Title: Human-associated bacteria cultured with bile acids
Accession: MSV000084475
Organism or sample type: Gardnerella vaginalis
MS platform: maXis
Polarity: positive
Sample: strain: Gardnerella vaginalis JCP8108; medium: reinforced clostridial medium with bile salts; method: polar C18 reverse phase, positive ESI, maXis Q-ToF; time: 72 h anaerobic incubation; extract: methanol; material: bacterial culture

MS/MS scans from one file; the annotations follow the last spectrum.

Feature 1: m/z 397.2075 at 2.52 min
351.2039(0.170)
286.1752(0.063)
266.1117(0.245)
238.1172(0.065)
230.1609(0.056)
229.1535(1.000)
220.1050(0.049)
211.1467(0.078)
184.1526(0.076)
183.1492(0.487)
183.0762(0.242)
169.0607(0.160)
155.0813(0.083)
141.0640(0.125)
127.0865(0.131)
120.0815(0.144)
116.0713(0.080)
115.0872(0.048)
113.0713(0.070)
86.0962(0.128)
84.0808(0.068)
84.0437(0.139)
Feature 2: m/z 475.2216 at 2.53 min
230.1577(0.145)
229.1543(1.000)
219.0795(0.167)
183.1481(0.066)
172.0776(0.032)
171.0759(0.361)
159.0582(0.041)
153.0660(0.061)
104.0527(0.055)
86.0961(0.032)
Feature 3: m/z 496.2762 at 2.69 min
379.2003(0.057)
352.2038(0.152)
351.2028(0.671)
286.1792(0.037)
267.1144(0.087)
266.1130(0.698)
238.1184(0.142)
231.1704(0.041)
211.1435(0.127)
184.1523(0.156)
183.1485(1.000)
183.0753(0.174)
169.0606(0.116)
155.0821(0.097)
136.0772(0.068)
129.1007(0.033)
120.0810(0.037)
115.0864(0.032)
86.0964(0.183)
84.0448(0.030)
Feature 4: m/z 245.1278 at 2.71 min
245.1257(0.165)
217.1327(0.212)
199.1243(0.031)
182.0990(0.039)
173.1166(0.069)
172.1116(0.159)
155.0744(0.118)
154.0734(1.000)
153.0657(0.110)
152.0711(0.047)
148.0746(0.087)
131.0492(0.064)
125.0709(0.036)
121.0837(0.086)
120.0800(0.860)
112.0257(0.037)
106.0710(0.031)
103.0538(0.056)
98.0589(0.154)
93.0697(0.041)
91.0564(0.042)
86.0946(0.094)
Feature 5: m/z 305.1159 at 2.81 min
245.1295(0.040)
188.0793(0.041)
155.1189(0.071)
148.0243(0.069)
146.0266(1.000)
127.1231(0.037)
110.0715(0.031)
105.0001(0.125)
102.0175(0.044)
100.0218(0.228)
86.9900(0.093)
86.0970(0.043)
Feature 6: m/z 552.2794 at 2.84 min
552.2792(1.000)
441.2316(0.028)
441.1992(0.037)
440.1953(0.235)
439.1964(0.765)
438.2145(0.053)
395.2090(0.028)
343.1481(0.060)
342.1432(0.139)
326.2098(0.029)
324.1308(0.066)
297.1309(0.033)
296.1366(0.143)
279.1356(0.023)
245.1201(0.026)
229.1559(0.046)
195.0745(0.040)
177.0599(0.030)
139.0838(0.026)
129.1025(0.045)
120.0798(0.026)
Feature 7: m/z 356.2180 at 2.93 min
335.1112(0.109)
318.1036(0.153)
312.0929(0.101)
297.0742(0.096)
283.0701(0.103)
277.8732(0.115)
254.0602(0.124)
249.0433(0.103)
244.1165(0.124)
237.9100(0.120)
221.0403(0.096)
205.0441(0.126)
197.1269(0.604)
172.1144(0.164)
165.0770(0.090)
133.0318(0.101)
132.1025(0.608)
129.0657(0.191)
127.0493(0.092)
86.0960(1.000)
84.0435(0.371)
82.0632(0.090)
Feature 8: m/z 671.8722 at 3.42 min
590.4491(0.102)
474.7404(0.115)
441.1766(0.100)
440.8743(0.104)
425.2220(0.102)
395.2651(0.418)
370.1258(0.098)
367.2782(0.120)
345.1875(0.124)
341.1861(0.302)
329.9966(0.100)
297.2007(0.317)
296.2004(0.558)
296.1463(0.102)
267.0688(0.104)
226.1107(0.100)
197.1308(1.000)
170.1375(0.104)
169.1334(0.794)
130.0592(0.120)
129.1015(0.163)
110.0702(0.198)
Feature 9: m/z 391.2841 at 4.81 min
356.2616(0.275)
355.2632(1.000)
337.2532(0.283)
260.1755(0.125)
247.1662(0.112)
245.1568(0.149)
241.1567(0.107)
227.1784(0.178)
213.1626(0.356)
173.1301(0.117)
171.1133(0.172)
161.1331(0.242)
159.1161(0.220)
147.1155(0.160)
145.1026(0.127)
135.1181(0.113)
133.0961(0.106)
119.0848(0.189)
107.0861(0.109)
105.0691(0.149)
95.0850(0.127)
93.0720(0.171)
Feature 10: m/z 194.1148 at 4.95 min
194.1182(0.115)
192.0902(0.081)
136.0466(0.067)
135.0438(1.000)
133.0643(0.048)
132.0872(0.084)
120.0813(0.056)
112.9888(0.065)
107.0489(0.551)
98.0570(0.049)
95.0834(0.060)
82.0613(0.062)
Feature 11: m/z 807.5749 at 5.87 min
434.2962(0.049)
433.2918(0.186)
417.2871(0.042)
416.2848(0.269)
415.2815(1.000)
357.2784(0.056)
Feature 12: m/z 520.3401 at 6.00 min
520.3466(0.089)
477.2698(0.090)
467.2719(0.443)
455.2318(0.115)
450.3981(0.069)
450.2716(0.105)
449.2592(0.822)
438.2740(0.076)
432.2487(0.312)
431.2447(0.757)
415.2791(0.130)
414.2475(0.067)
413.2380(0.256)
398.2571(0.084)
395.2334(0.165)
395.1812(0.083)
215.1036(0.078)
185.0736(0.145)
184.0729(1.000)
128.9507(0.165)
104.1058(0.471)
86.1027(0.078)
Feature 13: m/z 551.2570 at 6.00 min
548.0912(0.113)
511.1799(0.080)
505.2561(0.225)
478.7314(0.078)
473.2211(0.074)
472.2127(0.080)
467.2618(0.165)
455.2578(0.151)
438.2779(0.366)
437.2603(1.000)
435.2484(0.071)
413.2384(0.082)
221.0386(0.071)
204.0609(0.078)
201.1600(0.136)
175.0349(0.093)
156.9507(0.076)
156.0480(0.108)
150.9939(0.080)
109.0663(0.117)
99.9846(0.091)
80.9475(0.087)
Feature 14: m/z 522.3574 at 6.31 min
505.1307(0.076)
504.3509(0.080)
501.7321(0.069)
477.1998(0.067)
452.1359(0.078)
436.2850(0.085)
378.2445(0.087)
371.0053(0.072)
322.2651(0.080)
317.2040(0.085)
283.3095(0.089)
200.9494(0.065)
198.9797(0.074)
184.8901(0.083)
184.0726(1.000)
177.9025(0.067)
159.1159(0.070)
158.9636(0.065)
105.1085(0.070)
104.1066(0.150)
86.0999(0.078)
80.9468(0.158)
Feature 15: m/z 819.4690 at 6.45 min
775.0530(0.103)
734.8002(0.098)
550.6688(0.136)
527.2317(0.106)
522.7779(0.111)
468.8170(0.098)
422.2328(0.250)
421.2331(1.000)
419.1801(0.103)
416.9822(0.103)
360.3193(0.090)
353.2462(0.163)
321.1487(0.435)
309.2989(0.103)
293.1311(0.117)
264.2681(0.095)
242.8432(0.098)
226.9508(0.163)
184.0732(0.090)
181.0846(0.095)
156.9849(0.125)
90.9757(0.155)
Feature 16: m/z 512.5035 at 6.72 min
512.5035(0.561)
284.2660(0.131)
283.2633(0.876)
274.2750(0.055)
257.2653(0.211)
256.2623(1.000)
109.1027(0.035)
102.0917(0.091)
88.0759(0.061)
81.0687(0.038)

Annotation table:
1 (397.2075): Ion C18H29N4O6+, likely [M+H]+ of C18H28N4O6; structure open.
Fragment ions: 84.0437 = C4H6NO+; 84.0808 = C5H10N+; 86.0962 = C5H12N+; 113.0713 = C5H9N2O+; 115.0872 = C5H11N2O+; 116.0713 = C5H10NO2+; 120.0815 = C8H10N+; 127.0865 = C6H11N2O+; 155.0813 = C7H11N2O2+; 169.0607 = C7H9N2O3+; 183.0762 = C8H11N2O3+; 183.1492 = C10H19N2O+; 229.1535 = C11H21N2O3+; 238.1172 = C11H16N3O3+; 286.1752 = C13H24N3O4+; 351.2039 = C17H27N4O4+
Ranked candidates for C18H28N4O6 [M+H]+: CCC(C)C(NC(=O)C1CCCN1C(=O)CNC(=O)C1CCC(=O)N1)C(=O)O (in silico), p=12%; CC(C)CC(NC(=O)C1CCCN1C(=O)CNC(=O)C1CCC(=O)N1)C(=O)O (in silico), p=6%; none of these, p=82%
2 (475.2216): The ion is C20H35N4O7S+.
Fragment ions: 104.0527 = C4H10NS+; 153.0660 = C7H9N2O2+; 159.0582 = C6H11N2OS+; 171.0759 = C7H11N2O3+; 183.1481 = C10H19N2O+; 229.1543 = C11H21N2O3+
3 (496.2762): Ion C23H38N5O7+, likely [M+H]+ of C23H37N5O7; structure open.
Fragment ions: 86.0964 = C5H12N+; 155.0821 = C7H11N2O2+; 169.0606 = C7H9N2O3+; 183.1485 = C10H19N2O+; 211.1435 = C11H19N2O2+; 231.1704 = C11H23N2O3+; 238.1184 = C11H16N3O3+; 266.1130 = C12H16N3O4+; 351.2028 = C17H27N4O4+
Ranked candidates for C23H37N5O7 [M+H]+: CCC(C)C(NC(=O)C1CCCN1C(=O)CNC(=O)C1CCC(=O)N1)C(=O)NC(C(=O)O)C(C)C (in silico), p=15%; CC(C)CC(NC(=O)C1CCCN1C(=O)CNC(=O)C1CCC(=O)N1)C(=O)NC(C(=O)O)C(C)C (in silico), p=4%; none of these, p=81%
4 (245.1278): The ion is C14H17N2O2+.
Fragment ions: 93.0697 = C7H9+; 103.0538 = C8H7+; 120.0800 = C8H10N+; 131.0492 = C9H7O+; 152.0711 = C8H10NO2+; 153.0657 = C7H9N2O2+; 154.0734 = C7H10N2O2+•; 172.1116 = C12H14N+; 217.1327 = C13H17N2O+; 245.1257 = C14H17N2O2+ precursor
5 (305.1159): Ion C12H21N2O5S+, likely [M+H]+ of C12H20N2O5S; structure open. Likely class: Carboxylic acids and derivatives.
Fragment ions: 86.0970 = C5H12N+; 86.9900 = C3H3OS+; 100.0218 = C4H6NS+; 105.0001 = C3H5O2S+; 146.0266 = C5H8NO2S+; 148.0243 = C4H6NO5+
6 (552.2794): Ion C27H39N5NaO6+, likely [M+Na]+ of C27H39N5O6; structure open. Likely class: Polypeptides.
Fragment ions: 129.1025 = C6H13N2O+; 195.0745 = C7H12N2NaO3+; 552.2792 = C27H39N5NaO6+ precursor
Ranked candidates for C27H39N5O6 [M+Na]+: CCC(C)C(NC(=O)C1CCCN1C(=O)C(Cc1ccccc1)NC(=O)C1CCCN1C(=O)CN)C(=O)O, p=48%; CC(C)CC(NC(=O)C1CCCN1C(=O)C(Cc1ccccc1)NC(=O)C1CCCN1C(=O)CN)C(=O)O, p=11%; none of these, p=41%
7 (356.2180): The ion is C17H30N3O5+.
Fragment ions: 84.0435 = C4H6NO+; 86.0960 = C5H12N+; 127.0493 = C5H7N2O2+; 129.0657 = C5H9N2O2+; 132.1025 = C6H14NO2+; 244.1165 = C11H18NO5+
8 (671.8722): No annotation.
9 (391.2841): The ion is C24H39O4+.
Fragment ions: 95.0850 = C7H11+; 105.0691 = C8H9+; 107.0861 = C8H11+; 119.0848 = C9H11+; 159.1161 = C12H15+; 161.1331 = C12H17+; 213.1626 = C16H21+; 227.1784 = C17H23+; 260.1755 = C17H24O2+•; 337.2532 = C24H33O+; 355.2632 = C24H35O2+
10 (194.1148): The ion is C11H16NO2+.
Fragment ions: 107.0489 = C7H7O+; 120.0813 = C8H10N+; 133.0643 = C9H9O+; 135.0438 = C8H7O2+; 194.1182 = C11H16NO2+ precursor
11 (807.5749): The ion is C48H80NaO8+. Likely class: Steroids and steroid derivatives.
Fragment ions: 415.2815 = C24H40NaO4+; 433.2918 = C24H42NaO5+
12 (520.3401): Lipid: LPC 18:2 (C26H50NO7P, [M+H]+).
Fragment ions: 184.0729 = C5H15NO4P+; 215.1036 = C7H20O5P+; 431.2447 = C21H38NO6P+•
13 (551.2570): Unassigned.
14 (522.3574): Level 3: LPC 18:1 | C26H52NO7P | [M+H]+. The chain is known only by its carbons and double bonds.
Fragment ions: 104.1066 = C5H14NO+; 159.1159 = C12H15+; 184.0726 = C5H15NO4P+
15 (819.4690): No annotation.
16 (512.5035): The ion is C32H66NO3+.
Fragment ions: 88.0759 = C4H10NO+; 102.0917 = C5H12NO+; 256.2623 = C16H34NO+; 274.2750 = C16H36NO2+; 283.2633 = C18H35O2+; 512.5035 = C32H66NO3+ precursor
